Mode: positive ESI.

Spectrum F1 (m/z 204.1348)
57.045 | 5 "C2H5N2+"
60.045 | 8 "C2H6NO+"
70.065 | 2 "C4H8N+"
71.049 | 11 "C4H7O+"
71.061 | 9 "C3H7N2+"
72.081 | 7 "C4H10N+"
84.045 | 2 "C4H6NO+"
84.081 | 2 "C5H10N+"
88.076 | 2 "C4H10NO+"
88.087 | 2 "C3H10N3+"
99.044 | 1
112.076 | 6 "C6H10NO+"
117.055 | 3 "C5H9O3+"
118.087 | 5 "C5H12NO2+"
126.055 | 3 "C6H8NO2+"
129.103 | 1
130.087 | 1
133.032 | 2
134.082 | 19 "C5H12NO3+"
135.085 | 1
138.056 | 5
144.066 | 2 "C6H10NO3+"
158.129 | 40 "C7H16N3O+"
159.113 | 4 "C7H15N2O2+"
159.132 | 3
160.079 | 5
173.092 | 2
204.135 | 100 "C8H18N3O3+ (precursor)"
Identity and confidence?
Ion C8H18N3O3+, likely [M+H]+ of C8H17N3O3; structure open. Estimated probability 0.97. Elutes at 0.3 min.
Ranked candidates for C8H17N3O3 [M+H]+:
- CN=C(NC)NCCCC(O)C(=O)O (in silico) 20%
- something else 80%

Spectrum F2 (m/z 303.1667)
70.065 | 13 "C4H8N+"
72.081 | 97 "C4H10N+"
75.056 | 7 "C2H7N2O+"
84.045 | 9 "C4H6NO+"
84.081 | 17 "C5H10N+"
85.029 | 9 "C4H5O2+"
86.097 | 100 "C5H12N+"
87.055 | 15 "C3H7N2O+"
99.044 | 7 "C5H7O2+"
102.055 | 7 "C4H8NO2+"
110.072 | 8 "C5H8N3+"
116.071 | 8 "C5H10NO2+"
129.103 | 21 "C6H13N2O+"
130.050 | 7 "C5H8NO3+"
130.087 | 8 "C6H12NO2+"
133.061 | 56 "C4H9N2O3+"
143.118 | 54 "C7H15N2O+"
147.113 | 6 "C6H15N2O2+"
148.061 | 6 "C5H10NO4+"
156.077 | 8 "C6H10N3O2+"
171.113 | 12 "C8H15N2O2+"
171.149 | 15 "C9H19N2O+"
187.108 | 13 "C8H15N2O3+"
199.145 | 6 "C10H19N2O2+"
201.124 | 7 "C9H17N2O3+"
205.083 | 7 "C7H13N2O5+"
215.103 | 7 "C9H15N2O4+"
260.150 | 12
What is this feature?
Ion C12H23N4O5+, likely [M+H]+ of C12H22N4O5; structure open. Class: Polypeptides. Estimated probability 0.98. Elutes at 0.4 min.

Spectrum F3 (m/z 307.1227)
60.045 | 3
70.065 | 2
72.081 | 4
84.081 | 4 "C5H10N+"
86.097 | 10 "C5H12N+"
87.055 | 2
111.044 | 6 "C6H7O2+"
113.071 | 3
116.071 | 2
122.072 | 59 "C6H8N3+"
123.075 | 3
130.087 | 2
144.048 | 41 "C6H10NOS+"
145.052 | 3
150.059 | 2
164.082 | 100 "C8H10N3O+"
165.085 | 9
170.064 | 5 "C8H12NOS+"
173.129 | 16
174.132 | 3
185.081 | 3
188.074 | 7 "C8H14NO2S+"
201.124 | 3
229.071 | 3
307.123 | 5 "C14H19N4O2S+ (precursor)"
What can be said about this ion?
Ion C14H19N4O2S+, likely [M]+ of C14H19N4O2S; structure open. Class: Diazines. Estimated probability 0.95. Elutes at 0.4 min.
Ranked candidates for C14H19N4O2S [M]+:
- CC(=O)Nc1nc(C)ncc1C[n+]1csc(CCO)c1C (in silico) 20%
- CC(=O)OCCc1sc[n+](Cc2cnc(C)nc2N)c1C 7%
- something else 73%

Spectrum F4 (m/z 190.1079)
60.045 | 15 "C2H6NO+"
69.070 | 11 "C5H9+"
70.065 | 10 "C4H8N+"
72.081 | 22 "C4H10N+"
75.027 | 32
84.081 | 47 "C5H10N+"
84.960 | 11
85.065 | 55 "C5H9O+"
86.097 | 85 "C5H12N+"
87.100 | 10
102.092 | 64 "C5H12NO+"
103.054 | 10
105.963 | 25
110.009 | 10
110.072 | 22
120.081 | 13
121.966 | 11
128.020 | 75
130.050 | 15 "C5H8NO3+"
144.102 | 100 "C7H14NO2+"
144.139 | 19
146.030 | 14
148.097 | 26 "C6H14NO3+"
154.087 | 14 "C8H12NO2+"
156.077 | 19
167.977 | 14
172.097 | 20 "C8H14NO3+"
190.108 | 9 "C8H16NO4+ (precursor)"
What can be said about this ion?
The ion is C8H16NO4+. Class: Carboxylic acids and derivatives. Estimated probability 0.99. Elutes at 0.5 min.

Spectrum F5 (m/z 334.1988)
56.050 | 3
70.065 | 7 "C4H8N+"
72.081 | 9 "C4H10N+"
74.060 | 17 "C3H8NO+"
84.045 | 5 "C4H6NO+"
84.081 | 5 "C5H10N+"
86.097 | 52 "C5H12N+"
101.071 | 15 "C4H9N2O+"
110.072 | 10 "C5H8N3+"
120.066 | 7 "C4H10NO3+"
120.081 | 4
129.103 | 3
142.123 | 11 "C8H16NO+"
143.118 | 6 "C7H15N2O+"
156.077 | 4
167.070 | 11 "C9H11O3+"
173.129 | 10 "C8H17N2O2+"
177.055 | 7 "C10H9O3+"
185.093 | 7 "C8H13N2O3+"
187.145 | 100 "C9H19N2O2+"
188.148 | 10
203.103 | 4
209.081 | 6 "C11H13O4+"
215.139 | 27 "C10H19N2O3+"
216.143 | 4
221.113 | 4 "C8H17N2O5+"
227.092 | 6 "C11H15O5+"
316.187 | 4 "C14H26N3O5+"
What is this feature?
Ion C14H28N3O6+, likely [M+H]+ of C14H27N3O6; structure open. Class: Polypeptides. Estimated probability 0.95. Elutes at 0.5 min.
Ranked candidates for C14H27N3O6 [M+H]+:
- Thr-Leu-Thr, CC(C)CC(NC(=O)C(N)C(C)O)C(=O)NC(C(=O)O)C(C)O 19%
- Thr-Ile-Thr, CCC(C)C(NC(=O)C(N)C(C)O)C(=O)NC(C(=O)O)C(C)O 11%
- something else 70%

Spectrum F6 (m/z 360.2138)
69.070 | 3
70.065 | 5 "C4H8N+"
72.081 | 29 "C4H10N+"
84.045 | 2
84.081 | 2
86.097 | 100 "C5H12N+"
87.100 | 5
102.055 | 2
110.072 | 4
130.050 | 3
148.061 | 10 "C5H10NO4+"
185.165 | 48 "C10H21N2O+"
186.169 | 6
187.145 | 2
199.181 | 3
213.160 | 17 "C11H21N2O2+"
214.164 | 2
215.139 | 4 "C10H19N2O3+"
243.134 | 2
247.129 | 7 "C10H19N2O5+"
258.070 | 2
Identity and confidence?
Ion C16H30N3O6+, likely [M+H]+ of C16H29N3O6; structure open. Class: Polypeptides. Estimated probability 0.96. Elutes at 0.7 min.
Ranked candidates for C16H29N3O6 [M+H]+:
- Ile-Val-Glu, CCC(C)C(N)C(=O)NC(C(=O)NC(CCC(=O)O)C(=O)O)C(C)C 48%
- Leu-Val-Glu, CC(C)CC(N)C(=O)NC(C(=O)NC(CCC(=O)O)C(=O)O)C(C)C 6%
- Val-Ile-Glu, CCC(C)C(NC(=O)C(N)C(C)C)C(=O)NC(CCC(=O)O)C(=O)O 4%
- something else 42%

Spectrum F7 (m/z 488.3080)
70.066 | 38 "C4H8N+"
72.081 | 88 "C4H10N+"
84.045 | 6 "C4H6NO+"
84.081 | 50 "C5H10N+"
86.097 | 100 "C5H12N+"
101.071 | 12 "C4H9N2O+"
102.055 | 16 "C4H8NO2+"
129.067 | 4
129.103 | 82 "C6H13N2O+"
130.087 | 44 "C6H12NO2+"
147.077 | 4
147.113 | 79 "C6H15N2O2+"
148.117 | 4
157.134 | 3
173.093 | 4 "C7H13N2O3+"
197.129 | 5 "C10H17N2O2+"
201.124 | 57 "C9H17N2O3+"
202.127 | 4
215.139 | 17 "C10H19N2O3+"
229.119 | 70 "C10H17N2O4+"
230.123 | 5
242.187 | 10 "C12H24N3O2+"
258.109 | 4 "C10H16N3O5+"
260.197 | 80 "C12H26N3O3+"
261.201 | 4
371.229 | 5 "C17H31N4O5+"
389.240 | 7 "C17H33N4O6+"
488.309 | 78 "C22H42N5O7+ (precursor)"
Best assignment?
Ion C22H42N5O7+, likely [M+H]+ of C22H41N5O7; structure open. Class: Polypeptides. Estimated probability 1.00. Elutes at 0.8 min.

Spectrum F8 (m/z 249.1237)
70.066 | 11 "C4H8N+"
72.081 | 9 "C4H10N+"
84.081 | 5 "C5H10N+"
86.097 | 39 "C5H12N+"
104.053 | 5
110.072 | 8
130.066 | 7 "C9H8N+"
137.060 | 8 "C8H9O2+"
144.081 | 38 "C10H10N+"
154.066 | 7 "C11H8N+"
156.077 | 6
158.097 | 71 "C11H12N+"
159.100 | 8
160.076 | 5 "C10H10NO+"
168.081 | 21 "C12H10N+"
170.097 | 6 "C12H12N+"
172.076 | 52 "C11H10NO+"
173.080 | 7
174.092 | 5 "C11H12NO+"
188.071 | 16 "C11H10NO2+"
196.076 | 12 "C13H10NO+"
197.082 | 5
214.087 | 56 "C13H12NO2+"
215.090 | 11
231.113 | 28 "C13H15N2O2+"
232.097 | 100 "C13H14NO3+"
233.101 | 15
249.124 | 7 "C13H17N2O3+ (precursor)"
Annotation?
The ion is C13H17N2O3+. Estimated probability 0.94. Elutes at 1.4 min.
Ranked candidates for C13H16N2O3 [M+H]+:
- 2-amino-3-[2-(2-hydroxyethyl)-1H-indol-3-yl]propanoic acid, NC(Cc1c(CCO)[nH]c2ccccc12)C(=O)O 20%
- something else 80%

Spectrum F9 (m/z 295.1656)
70.065 | 3 "C4H8N+"
72.081 | 4
84.081 | 3 "C5H10N+"
86.097 | 100 "C5H12N+"
87.100 | 5
120.081 | 3 "C8H10N+"
122.072 | 3
123.080 | 2
129.103 | 2 "C6H13N2O+"
136.076 | 10 "C8H10NO+"
139.098 | 2
165.055 | 4 "C9H9O3+"
182.082 | 10 "C9H12NO3+"
232.929 | 7
250.939 | 4
295.166 | 2 "C15H23N2O4+ (precursor)"
What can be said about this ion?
Ile-Tyr, C15H22N2O4, [M+H]+, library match (level 2). SMILES C(c1ccc(O)cc1)C(NC(=O)C(N)C(C)CC)C(=O)O Stereochemistry is not determined. Belongs to Carboxylic acids and derivatives. Elutes at 1.5 min.

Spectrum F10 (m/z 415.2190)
70.065 | 100 "C4H8N+"
72.081 | 42 "C4H10N+"
84.044 | 6 "C4H6NO+"
84.081 | 7 "C5H10N+"
86.097 | 59 "C5H12N+"
102.055 | 6 "C4H8NO2+"
116.071 | 9 "C5H10NO2+"
127.087 | 8 "C6H11N2O+"
129.103 | 10 "C6H13N2O+"
143.118 | 5 "C7H15N2O+"
155.082 | 24 "C7H11N2O2+"
156.077 | 6 "C6H10N3O2+"
157.134 | 8 "C8H17N2O+"
159.077 | 7 "C6H11N2O3+"
173.093 | 11 "C7H13N2O3+"
185.166 | 6 "C10H21N2O+"
187.072 | 12 "C7H11N2O4+"
197.129 | 7 "C10H17N2O2+"
201.088 | 11 "C8H13N2O4+"
203.103 | 14 "C8H15N2O4+"
215.139 | 6 "C10H19N2O3+"
217.155 | 5 "C10H21N2O3+"
231.098 | 8 "C9H15N2O5+"
238.155 | 6 "C12H20N3O2+"
243.134 | 10 "C11H19N2O4+"
284.124 | 16 "C12H18N3O5+"
300.156 | 8 "C13H22N3O5+"
415.219 | 11 "C18H31N4O7+ (precursor)"
Which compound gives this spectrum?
Ion C18H31N4O7+, likely [M+H]+ of C18H30N4O7; structure open. Class: Polypeptides. Estimated probability 0.97. Elutes at 1.5 min.
Ranked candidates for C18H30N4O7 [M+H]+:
- CCC(C)C(NC(=O)C(CCC(=O)O)NC(=O)CNC(=O)C1CCCN1)C(=O)O (in silico) 10%
- CC(C)CC(NC(=O)C(CCC(=O)O)NC(=O)CNC(=O)C1CCCN1)C(=O)O (in silico) 9%
- something else 81%

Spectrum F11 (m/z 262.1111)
67.055 | 14 "C5H7+"
69.070 | 6 "C5H9+"
70.065 | 2
81.070 | 6 "C6H9+"
86.097 | 3
95.086 | 2
104.053 | 6 "C4H10NS+"
109.101 | 100 "C8H13+"
110.105 | 9
123.117 | 23 "C9H15+"
124.121 | 2
126.022 | 21 "C2H8NO3S+"
137.097 | 3
169.123 | 2
178.054 | 5 "C6H12NO3S+"
206.049 | 16 "C7H12NO4S+"
262.111 | 12 "C11H20NO4S+ (precursor)"
Which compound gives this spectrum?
The ion is C11H20NO4S+. Estimated probability 0.99. Elutes at 1.6 min.

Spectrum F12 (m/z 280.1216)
67.055 | 12 "C5H7+"
69.070 | 8 "C5H9+"
70.065 | 5 "C4H8N+"
72.081 | 7 "C4H10N+"
81.070 | 4
84.045 | 2
84.081 | 7 "C5H10N+"
86.097 | 19 "C5H12N+"
95.086 | 3
109.102 | 100 "C8H13+"
110.072 | 2
110.105 | 9
120.045 | 6 "C7H6NO+"
120.081 | 4 "C8H10N+"
126.022 | 26 "C2H8NO3S+"
129.103 | 4
130.087 | 3
137.097 | 4 "C9H13O+"
147.113 | 3
178.054 | 4
198.091 | 2
206.049 | 20 "C7H12NO4S+"
262.111 | 26 "C11H20NO4S+"
263.115 | 3
Which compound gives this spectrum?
Ion C11H22NO5S+, likely [M+H]+ of C11H21NO5S; structure open. Estimated probability 0.78. Elutes at 1.6 min.

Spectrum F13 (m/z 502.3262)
70.066 | 37 "C4H8N+"
72.081 | 26 "C4H10N+"
84.045 | 7 "C4H6NO+"
84.081 | 17 "C5H10N+"
86.097 | 100 "C5H12N+"
87.100 | 4
101.071 | 4
102.055 | 6 "C4H8NO2+"
110.072 | 7 "C5H8N3+"
129.103 | 26 "C6H13N2O+"
130.087 | 18 "C6H12NO2+"
133.061 | 4 "C4H9N2O3+"
136.076 | 5 "C8H10NO+"
147.113 | 29 "C6H15N2O2+"
168.077 | 6 "C7H10N3O2+"
173.093 | 5 "C7H13N2O3+"
186.088 | 4 "C7H12N3O3+"
197.129 | 4 "C10H17N2O2+"
199.181 | 5 "C11H23N2O+"
215.139 | 24 "C10H19N2O3+"
230.114 | 33 "C9H16N3O4+"
242.187 | 4 "C12H24N3O2+"
243.134 | 29 "C11H19N2O4+"
260.197 | 28 "C12H26N3O3+"
261.200 | 4
285.156 | 8 "C12H21N4O4+"
371.230 | 4
502.324 | 25 "C23H44N5O7+ (precursor)"
Which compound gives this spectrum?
Ion C23H44N5O7+, likely [M+H]+ of C23H43N5O7; structure open. Class: Polypeptides. Estimated probability 0.96. Elutes at 1.7 min.

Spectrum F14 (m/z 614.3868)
70.066 | 78 "C4H8N+"
72.081 | 63 "C4H10N+"
84.081 | 30 "C5H10N+"
86.097 | 100 "C5H12N+"
102.055 | 8 "C4H8NO2+"
115.087 | 9 "C5H11N2O+"
116.071 | 11 "C5H10NO2+"
127.087 | 40 "C6H11N2O+"
128.107 | 13 "C7H14NO+"
129.103 | 37 "C6H13N2O+"
130.087 | 16 "C6H12NO2+"
147.077 | 11 "C5H11N2O3+"
147.113 | 30 "C6H15N2O2+"
155.082 | 25 "C7H11N2O2+"
158.093 | 9 "C6H12N3O2+"
173.129 | 21 "C8H17N2O2+"
175.119 | 38 "C6H15N4O2+"
183.113 | 23 "C9H15N2O2+"
185.166 | 12 "C10H21N2O+"
187.145 | 10 "C9H19N2O2+"
201.124 | 48 "C9H17N2O3+"
226.155 | 22 "C11H20N3O2+"
229.119 | 21 "C10H17N2O4+"
244.166 | 46 "C11H22N3O3+"
272.172 | 10 "C11H22N5O3+"
301.187 | 48 "C13H25N4O4+"
414.271 | 16 "C19H36N5O5+"
614.388 | 46 "C28H52N7O8+ (precursor)"
Which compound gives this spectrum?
Ion C28H52N7O8+, likely [M+H]+ of C28H51N7O8; structure open. Estimated probability 0.96. Elutes at 1.7 min.
Ranked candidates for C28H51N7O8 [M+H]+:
- CC(C)CC(NC(=O)C(NC(=O)C(N)C(C)C)C(C)O)C(=O)NCC(=O)N1CCCC1C(=O)NC(CCCCN)C(=O)O (in silico) 14%
- something else 86%

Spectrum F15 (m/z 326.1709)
70.065 | 14 "C4H8N+"
71.086 | 4 "C5H11+"
72.081 | 7 "C4H10N+"
84.081 | 3
86.097 | 20 "C5H12N+"
88.039 | 4
95.060 | 4 "C5H7N2+"
99.081 | 3
110.072 | 13 "C5H8N3+"
116.071 | 17 "C5H10NO2+"
120.081 | 3
126.022 | 3
136.076 | 3
183.150 | 4 "C10H19N2O+"
185.165 | 9 "C10H21N2O+"
213.160 | 3
229.155 | 3
233.092 | 2
253.155 | 4 "C13H21N2O3+"
262.155 | 8 "C14H20N3O2+"
264.018 | 3
265.155 | 6 "C14H21N2O3+"
280.166 | 100 "C14H22N3O3+"
281.150 | 3
281.169 | 17
282.029 | 3
282.183 | 2
326.171 | 76 "C15H24N3O5+ (precursor)"
What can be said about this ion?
Ion C15H24N3O5+, likely [M+H]+ of C15H23N3O5; structure open. Estimated probability 0.82. Elutes at 1.7 min.

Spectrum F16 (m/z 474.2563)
55.055 | 4
70.065 | 14 "C4H8N+"
72.081 | 100 "C4H10N+"
84.045 | 6 "C4H6NO+"
84.081 | 5 "C5H10N+"
86.097 | 47 "C5H12N+"
87.055 | 5 "C3H7N2O+"
102.055 | 8 "C4H8NO2+"
110.072 | 4
129.103 | 7 "C6H13N2O+"
132.102 | 9 "C6H14NO2+"
136.076 | 4
169.097 | 8 "C8H13N2O2+"
183.113 | 4 "C9H15N2O2+"
197.093 | 10 "C9H13N2O3+"
197.129 | 8 "C10H17N2O2+"
201.124 | 9 "C9H17N2O3+"
214.119 | 22 "C9H16N3O3+"
215.139 | 5 "C10H19N2O3+"
216.098 | 5 "C8H14N3O4+"
226.083 | 5 "C9H12N3O4+"
229.118 | 7 "C10H17N2O4+"
243.134 | 23 "C11H19N2O4+"
244.093 | 11 "C9H14N3O5+"
256.166 | 5 "C12H22N3O3+"
261.145 | 5 "C11H21N2O5+"
326.135 | 5 "C14H20N3O6+"
343.162 | 9 "C14H23N4O6+"
Identity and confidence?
Ion C20H36N5O8+, likely [M+H]+ of C20H35N5O8; structure open. Estimated probability 0.98. Elutes at 1.8 min.

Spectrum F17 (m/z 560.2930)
70.065 | 61 "C4H8N+"
72.081 | 11 "C4H10N+"
74.060 | 8 "C3H8NO+"
84.045 | 4
84.081 | 3
86.097 | 32 "C5H12N+"
101.071 | 5 "C4H9N2O+"
102.055 | 4
110.072 | 9 "C5H8N3+"
116.071 | 3
129.103 | 3
132.102 | 4 "C6H14NO2+"
173.129 | 3
185.093 | 3
199.108 | 3
201.124 | 4 "C9H17N2O3+"
203.103 | 15 "C8H15N2O4+"
217.118 | 100 "C9H17N2O4+"
218.122 | 10
231.098 | 33 "C9H15N2O5+"
245.113 | 3
344.182 | 4
Identity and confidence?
Ion C24H42N5O10+, likely [M+H]+ of C24H41N5O10; structure open. Class: Polypeptides. Estimated probability 1.00. Elutes at 1.9 min.
Ranked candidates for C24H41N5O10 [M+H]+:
- CCC(C)C(NC(=O)C(CCC(=O)O)NC(=O)C(N)C(C)O)C(=O)N1CCCC1C(=O)NC(C(=O)O)C(C)O (in silico) 12%
- CC(C)CC(NC(=O)C(CCC(=O)O)NC(=O)C(N)C(C)O)C(=O)N1CCCC1C(=O)NC(C(=O)O)C(C)O (in silico) 3%
- something else 85%

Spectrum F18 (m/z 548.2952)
70.065 | 12 "C4H8N+"
72.081 | 15 "C4H10N+"
84.045 | 6 "C4H6NO+"
86.097 | 100 "C5H12N+"
87.056 | 5 "C3H7N2O+"
87.100 | 5
102.055 | 6 "C4H8NO2+"
114.092 | 4 "C6H12NO+"
120.066 | 11 "C4H10NO3+"
130.050 | 4
159.113 | 74 "C7H15N2O2+"
160.116 | 5
187.108 | 55 "C8H15N2O3+"
188.112 | 6
213.087 | 17 "C9H13N2O4+"
215.139 | 25 "C10H19N2O3+"
216.143 | 4
231.098 | 28 "C9H15N2O5+"
235.083 | 8 "C10H11N4O3+"
243.134 | 33 "C11H19N2O4+"
244.138 | 5
249.108 | 4
255.171 | 5 "C13H23N2O3+"
300.192 | 17 "C14H26N3O4+"
304.104 | 9 "C12H18NO8+"
344.182 | 10 "C15H26N3O6+"
362.192 | 5 "C15H28N3O7+"
417.188 | 5 "C18H29N2O9+"
Identity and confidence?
Ion C23H42N5O10+, likely [M+H]+ of C23H41N5O10; structure open. Class: Carboxylic acids and derivatives. Estimated probability 0.93. Elutes at 1.9 min.
Ranked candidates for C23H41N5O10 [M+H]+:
- CC(C)CC(NC(=O)C(NC(=O)C(N)CO)C(C)C)C(=O)NC(CCC(=O)O)C(=O)NC(C(=O)O)C(C)O (in silico) 14%
- something else 86%

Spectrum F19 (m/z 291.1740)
61.011 | 3 "C2H5S+"
70.066 | 6 "C4H8N+"
72.081 | 8
84.081 | 38 "C5H10N+"
86.097 | 6 "C5H12N+"
102.092 | 3 "C5H12NO+"
120.081 | 3 "C8H10N+"
132.085 | 100 "C6H14NS+"
133.088 | 6
134.080 | 3
193.139 | 3
202.108 | 2
231.111 | 10
291.174 | 15 "C13H27N2O3S+ (precursor)"
Identity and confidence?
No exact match. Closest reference: Met-Leu, CSCCC(N)C(=O)NC(CC(C)C)C(=O)O ([M+H]+ 263.1424), shifted by +28.0313 (+C2H4). (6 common, 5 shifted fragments) So [M+H]+ of C13H26N2O3S. The scaffold is a hypothesis. Elutes at 1.9 min.

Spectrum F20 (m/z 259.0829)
86.097 | 1
170.072 | 3 "C10H8N3+"
172.953 | 1
188.082 | 13 "C10H10N3O+"
189.086 | 2
190.098 | 1
202.018 | 1
214.062 | 2 "C11H8N3O2+"
215.057 | 1 "C10H7N4O2+"
216.077 | 2 "C11H10N3O2+"
231.088 | 1 "C11H11N4O2+"
232.072 | 13 "C11H10N3O3+"
233.075 | 2
234.087 | 1
241.072 | 1 "C12H9N4O2+"
259.083 | 100 "C12H11N4O3+ (precursor)"
Identity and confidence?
Ion C12H11N4O3+, likely [M+H]+ of C12H10N4O3; structure open. Class: Pteridines and derivatives. Estimated probability 0.83. Elutes at 2.0 min.
Ranked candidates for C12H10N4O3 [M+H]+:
- 11-hydroxylumichrome, Cc1cc2nc3[nH]c(=O)[nH]c(=O)c3nc2cc1CO 17%
- 8-methoxy-7-methyl-1H-benzo[g]pteridine-2,4-dione, COc1cc2nc3[nH]c(=O)[nH]c(=O)c3nc2cc1C 4%
- 8-(hydroxymethyl)-7-methyl-1H-benzo[g]pteridine-2,4-dione, Cc1cc2nc3c(=O)[nH]c(=O)nc-3[nH]c2cc1CO (in silico) 3%
- something else 76%

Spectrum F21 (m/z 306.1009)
70.065 | 9 "C4H8N+"
72.081 | 10 "C4H10N+"
79.054 | 4 "C6H7+"
84.081 | 4 "C5H10N+"
86.097 | 15 "C5H12N+"
93.070 | 5 "C7H9+"
107.086 | 6 "C8H11+"
109.029 | 6 "C6H5O2+"
110.072 | 4
117.070 | 9 "C9H9+"
119.086 | 5 "C9H11+"
120.081 | 4
121.029 | 5 "C7H5O2+"
121.102 | 8 "C9H13+"
125.024 | 7 "C6H5O3+"
126.022 | 11 "C2H8NO3S+"
135.081 | 36 "C9H11O+"
135.117 | 3
136.084 | 4
137.097 | 9 "C9H13O+"
145.065 | 5 "C10H9O+"
163.075 | 100 "C10H11O2+"
164.079 | 11
165.091 | 3
181.086 | 10 "C10H13O3+"
202.108 | 5 "C9H16NO4+"
267.168 | 5
288.090 | 20 "C12H18NO5S+"
Best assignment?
Ion C12H20NO6S+, likely [M+H]+ of C12H19NO6S; structure open. Estimated probability 0.76. Elutes at 2.0 min.

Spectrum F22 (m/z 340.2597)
69.070 | 6 "C5H9+"
70.065 | 2
72.081 | 2
86.097 | 5 "C5H12N+"
96.081 | 29 "C6H10N+"
113.108 | 14 "C6H13N2+"
114.092 | 29 "C6H12NO+"
116.071 | 2
209.165 | 59 "C12H21N2O+"
210.169 | 8
226.192 | 7 "C12H24N3O+"
227.176 | 27 "C12H23N2O2+"
228.160 | 2
228.179 | 4
322.249 | 100 "C18H32N3O2+"
323.253 | 23
340.260 | 90 "C18H34N3O3+ (precursor)"
What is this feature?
The ion is C18H34N3O3+. Class: Lactams. Estimated probability 0.99. Elutes at 2.0 min.

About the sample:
Sample origin: Mus musculus
Acquired on: Q Exactive
Material: feces
Dataset: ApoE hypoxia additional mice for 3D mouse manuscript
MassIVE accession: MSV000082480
